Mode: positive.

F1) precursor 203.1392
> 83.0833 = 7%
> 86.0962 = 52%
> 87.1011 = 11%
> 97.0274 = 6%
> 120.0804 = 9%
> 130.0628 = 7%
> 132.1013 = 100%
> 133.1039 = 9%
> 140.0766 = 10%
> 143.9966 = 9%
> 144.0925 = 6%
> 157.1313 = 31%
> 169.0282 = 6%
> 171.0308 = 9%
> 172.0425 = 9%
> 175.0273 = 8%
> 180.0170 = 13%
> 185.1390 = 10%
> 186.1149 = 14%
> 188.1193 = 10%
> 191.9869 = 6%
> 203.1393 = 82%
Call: C9H19N2O3+; most likely C9H18N2O3 as [M+H]+. No structure assigned. Class: Carboxylic acids and derivatives. Retention time: 35 s.
Possible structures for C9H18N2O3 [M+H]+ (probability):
- 0.36 Ala-Leu, CC(C)CC(NC(=O)C(C)N)C(=O)O
- 0.12 Ala-Ile, CCC(C)C(NC(=O)C(C)N)C(=O)O
- 0.04 H-Beta-Ala-Leu-OH, CC(C)CC(NC(=O)CCN)C(=O)O
- 0.03 2-(3-aminopropanoylamino)-3-methylpentanoic acid, CCC(C)C(NC(=O)CCN)C(=O)O
- 0.45 other
Peak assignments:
- 86.0962 C5H12N+ (C4H7NO3 lost)
- 97.0274 C5H5O2+ (C4H14N2O lost)
- 120.0804 C8H10N+ (CH9NO3 lost)
- 132.1013 C6H14NO2+ (C3H5NO lost)
- 203.1393 C9H19N2O3+ (precursor)

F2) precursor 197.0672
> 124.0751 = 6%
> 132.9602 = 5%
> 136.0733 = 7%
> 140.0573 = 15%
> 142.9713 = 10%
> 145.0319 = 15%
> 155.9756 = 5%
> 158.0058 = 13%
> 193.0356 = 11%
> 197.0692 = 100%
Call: No confident match or formula. Retention time: 46 s.

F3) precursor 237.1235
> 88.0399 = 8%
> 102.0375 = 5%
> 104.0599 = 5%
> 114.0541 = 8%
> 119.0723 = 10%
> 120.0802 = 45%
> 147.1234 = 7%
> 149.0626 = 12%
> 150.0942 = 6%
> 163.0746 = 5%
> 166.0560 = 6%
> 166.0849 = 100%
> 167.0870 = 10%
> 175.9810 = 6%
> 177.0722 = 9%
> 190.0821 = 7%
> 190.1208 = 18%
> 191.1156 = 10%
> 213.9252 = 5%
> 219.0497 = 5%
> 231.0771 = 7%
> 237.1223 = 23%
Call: C12H17N2O3+; most likely C12H16N2O3 as [M+H]+. No structure assigned. Retention time: 57 s.
Possible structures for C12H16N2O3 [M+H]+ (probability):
- 0.31 Ala-phe, CC(N)C(=O)NC(Cc1ccccc1)C(=O)O
- 0.12 beta-Ala-Phe, NCCC(=O)NC(Cc1ccccc1)C(=O)O
- 0.57 other
Peak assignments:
- 114.0541 C5H8NO2+ (C7H9NO lost)
- 119.0723 C8H9N+•
- 120.0802 C8H10N+ (C4H7NO3 lost)
- 163.0746 C10H11O2+ (C2H6N2O lost)
- 166.0849 C9H12NO2+ (C3H5NO lost)
- 237.1223 C12H17N2O3+ (precursor)

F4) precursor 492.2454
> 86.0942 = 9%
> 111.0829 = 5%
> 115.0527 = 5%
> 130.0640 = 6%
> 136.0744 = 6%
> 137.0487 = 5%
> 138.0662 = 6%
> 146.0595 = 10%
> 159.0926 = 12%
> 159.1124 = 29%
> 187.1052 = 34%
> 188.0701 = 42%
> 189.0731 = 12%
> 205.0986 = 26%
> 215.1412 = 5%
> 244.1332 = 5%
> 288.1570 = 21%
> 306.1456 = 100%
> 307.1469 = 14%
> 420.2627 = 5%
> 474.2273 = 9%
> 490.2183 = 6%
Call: C23H34N5O7+; most likely C23H33N5O7 as [M+H]+. No structure assigned. Retention time: 151 s.
Possible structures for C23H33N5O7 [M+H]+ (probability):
- 0.18 CC(C)C(NC(=O)C(N)CO)C(=O)NC(C(=O)NC(Cc1c[nH]c2ccccc12)C(=O)O)C(C)O (in silico)
- 0.82 other
Peak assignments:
- 115.0527 C9H7+
- 130.0640 C9H8N+
- 136.0744 C8H10NO+
- 138.0662 C6H8N3O+
- 146.0595 C9H8NO+
- 159.1124 C7H15N2O2+
- 188.0701 C11H10NO2+
- 215.1412 C15H19O+
- 288.1570 C15H20N4O2+•
- 306.1456 C17H22O5+•

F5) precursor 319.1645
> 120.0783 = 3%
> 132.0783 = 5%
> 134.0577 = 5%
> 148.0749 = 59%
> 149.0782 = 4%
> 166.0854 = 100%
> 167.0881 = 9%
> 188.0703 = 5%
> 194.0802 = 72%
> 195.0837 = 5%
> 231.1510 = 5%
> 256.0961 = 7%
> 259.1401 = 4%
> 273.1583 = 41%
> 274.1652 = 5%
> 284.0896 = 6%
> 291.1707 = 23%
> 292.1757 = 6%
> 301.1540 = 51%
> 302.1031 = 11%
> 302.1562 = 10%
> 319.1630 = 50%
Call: C17H23N2O4+; most likely C17H22N2O4 as [M+H]+. No structure assigned. Retention time: 167 s.
Peak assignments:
- 148.0749 C9H10NO+ (C8H13NO3 lost)
- 166.0854 C9H12NO2+ (C8H11NO2 lost)
- 188.0703 C11H10NO2+ (C6H13NO2 lost)
- 194.0802 C10H12NO3+ (C7H11NO lost)
- 256.0961 C15H14NO3+ (C2H9NO lost)
- 273.1583 C16H21N2O2+ (CH2O2 lost)
- 301.1540 C17H21N2O3+ (H2O lost)
- 319.1630 C17H23N2O4+ (precursor)

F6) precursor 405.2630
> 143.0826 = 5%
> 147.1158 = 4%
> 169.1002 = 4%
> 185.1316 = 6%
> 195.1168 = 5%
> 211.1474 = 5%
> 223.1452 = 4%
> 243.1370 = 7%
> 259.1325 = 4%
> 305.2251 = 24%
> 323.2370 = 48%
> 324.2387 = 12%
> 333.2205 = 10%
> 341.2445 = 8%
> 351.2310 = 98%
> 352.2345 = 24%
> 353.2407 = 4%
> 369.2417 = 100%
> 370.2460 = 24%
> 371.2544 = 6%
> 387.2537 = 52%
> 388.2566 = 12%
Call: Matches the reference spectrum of 3a-7,12-diketo-cholanic-acid. Formula C24H36O5, ion [M+H]+, structure CC(CCC(=O)O)C1CCC2C3C(=O)CC4CC(O)CCC4(C)C3CC(=O)C12C. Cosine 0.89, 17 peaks. Retention time: 189 s.
Peak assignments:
- 185.1316 C14H17+
- 195.1168 C15H15+
- 211.1474 C16H19+ (C8H18O5 lost)
- 243.1370 C16H19O2+ (C8H18O3 lost)
- 259.1325 C16H19O3+ (C8H18O2 lost)
- 305.2251 C23H29+ (CH8O5 lost)
- 333.2205 C24H29O+ (H8O4 lost)
- 351.2310 C24H31O2+ (3 H2O lost)
- 369.2417 C24H33O3+ (2 H2O lost)

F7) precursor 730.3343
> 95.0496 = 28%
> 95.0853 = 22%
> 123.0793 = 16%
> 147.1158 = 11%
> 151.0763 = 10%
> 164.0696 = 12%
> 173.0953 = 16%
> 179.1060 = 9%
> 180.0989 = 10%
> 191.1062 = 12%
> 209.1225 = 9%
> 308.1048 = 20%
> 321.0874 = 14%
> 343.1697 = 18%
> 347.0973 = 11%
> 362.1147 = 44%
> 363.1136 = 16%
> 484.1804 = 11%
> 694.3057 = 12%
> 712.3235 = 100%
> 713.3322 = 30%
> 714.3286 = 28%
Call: C38H45FN7O7+ fits the precursor and fragments; [M+H]+ of C38H44FN7O7. Structure not assigned. Retention time: 192 s.
Peak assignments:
- 95.0853 C7H11+
- 123.0793 C8H11O+
- 147.1158 C11H15+
- 151.0763 C6H12FO3+
- 164.0696 C9H10NO2+
- 173.0953 C12H13O+
- 363.1136 C24H14FN3+•
- 484.1804 C23H26N5O7+
- 694.3057 C38H42N6O7+•
- 712.3235 C38H43FN7O6+ (H2O lost)
- 713.3322 C38H44FN7O6+•

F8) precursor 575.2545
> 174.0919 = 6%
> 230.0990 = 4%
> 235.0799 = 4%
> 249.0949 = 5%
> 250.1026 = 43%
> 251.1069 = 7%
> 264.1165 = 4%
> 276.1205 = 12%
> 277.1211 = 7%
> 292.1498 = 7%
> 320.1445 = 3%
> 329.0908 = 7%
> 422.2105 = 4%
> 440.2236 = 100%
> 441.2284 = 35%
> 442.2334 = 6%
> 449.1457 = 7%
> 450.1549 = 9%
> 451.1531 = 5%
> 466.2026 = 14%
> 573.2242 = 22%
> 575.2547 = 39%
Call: para-Hydroxyatorvastatin, CC(C)c1c(C(=O)Nc2ccc(O)cc2)c(-c2ccccc2)c(-c2ccc(F)cc2)n1CCC(O)CC(O)CC(=O)O or a close isomer (C33H35FN2O6, [M+H]+). Retention time: 201 s.
Possible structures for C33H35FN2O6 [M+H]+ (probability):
- 0.49 para-Hydroxyatorvastatin, CC(C)c1c(C(=O)Nc2ccc(O)cc2)c(-c2ccccc2)c(-c2ccc(F)cc2)n1CCC(O)CC(O)CC(=O)O
- 0.35 ortho-Hydroxyatorvastatin, CC(C)c1c(C(=O)Nc2ccccc2O)c(-c2ccccc2)c(-c2ccc(F)cc2)n1CCC(O)CC(O)CC(=O)O
- 0.04 CC(C)c1c(C(=O)Nc2cccc(O)c2)c(-c2ccccc2)c(-c2ccc(F)cc2)n1CCC(O)CC(O)CC(=O)O
- 0.12 other
Peak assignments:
- 174.0919 C8H13FNO2+
- 264.1165 C18H15FN+
- 277.1211 C19H17O2+
- 451.1531 C26H24FO6+ (C7H12N2 lost)
- 466.2026 C30H27FN2O2+•
- 575.2547 C33H36FN2O6+ (precursor)

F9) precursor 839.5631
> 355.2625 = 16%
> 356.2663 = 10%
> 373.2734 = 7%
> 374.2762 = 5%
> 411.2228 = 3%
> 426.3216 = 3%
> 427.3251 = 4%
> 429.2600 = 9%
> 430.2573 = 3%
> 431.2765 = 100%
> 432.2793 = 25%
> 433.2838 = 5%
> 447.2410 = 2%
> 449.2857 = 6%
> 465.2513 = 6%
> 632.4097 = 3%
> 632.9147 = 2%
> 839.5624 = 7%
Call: The ion is C48H80NaO10+. Retention time: 211 s.
Peak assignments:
- 355.2625 C24H35O2+
- 431.2765 C26H39O5+
- 449.2857 C24H42NaO6+
- 839.5624 C48H80NaO10+ (precursor)

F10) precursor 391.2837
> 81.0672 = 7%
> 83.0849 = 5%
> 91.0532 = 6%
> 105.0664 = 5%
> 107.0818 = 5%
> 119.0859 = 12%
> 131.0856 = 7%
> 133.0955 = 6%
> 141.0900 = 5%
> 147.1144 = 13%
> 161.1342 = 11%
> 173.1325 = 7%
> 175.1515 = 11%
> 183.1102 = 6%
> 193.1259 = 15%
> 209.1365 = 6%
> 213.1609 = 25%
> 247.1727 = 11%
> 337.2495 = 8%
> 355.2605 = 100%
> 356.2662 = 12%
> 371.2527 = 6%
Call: The ion is C24H39O4+. Retention time: 212 s.
Peak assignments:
- 83.0849 C6H11+
- 91.0532 C7H7+
- 119.0859 C9H11+
- 131.0856 C10H11+
- 141.0900 C8H13O2+
- 173.1325 C13H17+
- 355.2605 C24H35O2+ (2 H2O lost)

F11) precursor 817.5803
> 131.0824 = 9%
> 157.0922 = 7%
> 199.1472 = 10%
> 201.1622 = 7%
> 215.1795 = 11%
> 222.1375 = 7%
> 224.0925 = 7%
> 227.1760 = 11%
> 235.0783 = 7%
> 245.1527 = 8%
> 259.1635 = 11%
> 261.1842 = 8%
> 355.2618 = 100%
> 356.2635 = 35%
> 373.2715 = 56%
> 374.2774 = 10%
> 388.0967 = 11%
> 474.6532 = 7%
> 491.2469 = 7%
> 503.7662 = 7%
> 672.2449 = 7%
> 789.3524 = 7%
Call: The ion is C48H81O10+. Retention time: 213 s.
Peak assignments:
- 199.1472 C15H19+
- 201.1622 C15H21+
- 245.1527 C16H21O2+
- 261.1842 C17H25O2+
- 355.2618 C24H35O2+
- 373.2715 C24H37O3+

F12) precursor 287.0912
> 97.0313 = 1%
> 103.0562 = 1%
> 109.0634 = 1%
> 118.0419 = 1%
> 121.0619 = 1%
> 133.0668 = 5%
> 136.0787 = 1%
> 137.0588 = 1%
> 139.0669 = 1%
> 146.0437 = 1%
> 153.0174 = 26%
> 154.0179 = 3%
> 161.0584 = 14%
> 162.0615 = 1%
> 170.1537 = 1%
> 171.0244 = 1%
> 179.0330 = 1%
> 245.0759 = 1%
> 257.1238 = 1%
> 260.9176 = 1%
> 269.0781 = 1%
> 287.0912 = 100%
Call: Putatively isosakuranetin (C16H14O5, [M+H]+): C1C(=O)c2c(O)cc(O)cc2OC1c1ccc(OC)cc1. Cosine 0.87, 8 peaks. Retention time: 214 s.
Peak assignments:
- 137.0588 C8H9O2+ (C8H6O3 lost)
- 153.0174 C7H5O4+ (C9H10O lost)
- 161.0584 C10H9O2+ (C6H6O3 lost)
- 179.0330 C9H7O4+ (*C1CC(=O)c2c(O)cc(O)cc2O1)
- 287.0912 C16H15O5+ (precursor)

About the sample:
Species: Homo sapiens
Instrument: maXis
This injection: material: feces; clinical group: liver cirrhosis; extract: methanol-water (1:1); method: reverse phase C18, ESI positive, maXis II
Dataset: twin study
